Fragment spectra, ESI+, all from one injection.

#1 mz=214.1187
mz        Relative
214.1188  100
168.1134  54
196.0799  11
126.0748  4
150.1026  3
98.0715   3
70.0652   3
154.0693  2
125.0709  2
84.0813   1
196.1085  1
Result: Ion C9H16N3O3+, likely [M+H]+ of C9H15N3O3; structure open. RT 124 s. Energy setting: 30.
Peak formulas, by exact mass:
  m/z 70.0652 C4H8N+ (C5H8N2O3 lost)
  m/z 98.0715 C4H8N3+ (C5H8O3 lost)
  m/z 150.1026 C8H12N3+ (CH2O2 + H2O lost)
  m/z 168.1134 C8H14N3O+ (CH2O2 lost)
  m/z 214.1188 precursor

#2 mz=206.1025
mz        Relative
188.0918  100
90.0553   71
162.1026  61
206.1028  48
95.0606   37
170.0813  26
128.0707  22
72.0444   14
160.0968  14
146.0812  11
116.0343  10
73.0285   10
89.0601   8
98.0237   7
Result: Ion C8H16NO5+, likely [M+H]+ of C8H15NO5; structure open. RT 123 s. Energy setting: 30.
Peak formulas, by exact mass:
  m/z 72.0444 C3H6NO+ (C5H10O4 lost)
  m/z 73.0285 C3H5O2+ (C5H11NO3 lost)
  m/z 89.0601 C4H9O2+ (C4H7NO3 lost)
  m/z 90.0553 C3H8NO2+ (C5H8O3 lost)
  m/z 98.0237 C4H4NO2+ (C4H12O3 lost)
  m/z 116.0343 C4H6NO3+ (C4H10O2 lost)
  m/z 128.0707 C6H10NO2+ (C2H6O3 lost)
  m/z 146.0812 C6H12NO3+ (C2H4O2 lost)
  m/z 160.0968 C7H14NO3+ (CH2O2 lost)
  m/z 170.0813 C8H12NO3+ (2 H2O lost)
  m/z 188.0918 C8H14NO4+ (H2O lost)
  m/z 206.1028 precursor
Possible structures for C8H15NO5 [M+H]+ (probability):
  0.25 3-[(2,3-dihydroxy-3-methylbutanoyl)amino]propanoic acid, CC(C)(O)C(O)C(=O)NCCC(=O)O
  0.75 something else

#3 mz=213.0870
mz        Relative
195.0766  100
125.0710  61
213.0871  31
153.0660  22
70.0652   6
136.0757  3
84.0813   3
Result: The ion is C9H13N2O4+. Class: Carboxylic acids and derivatives. RT 124 s. Energy setting: 30.
Peak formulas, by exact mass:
  m/z 70.0652 C4H8N+ (C5H5NO4 lost)
  m/z 125.0710 C6H9N2O+ (C3H4O3 lost)
  m/z 153.0660 C7H9N2O2+ (C2H4O2 lost)
  m/z 195.0766 C9H11N2O3+ (H2O lost)
  m/z 213.0871 precursor

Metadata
Acquired on: Thermo Q Exactive Orbitrap
Study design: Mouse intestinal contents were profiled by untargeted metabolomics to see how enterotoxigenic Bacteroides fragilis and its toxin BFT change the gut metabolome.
Run type: pooled QC
Run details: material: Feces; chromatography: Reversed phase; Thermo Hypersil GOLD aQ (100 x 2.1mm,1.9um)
Study: An anaerobic pathogen operates oxidative metabolism to colonize the inflamed intestine
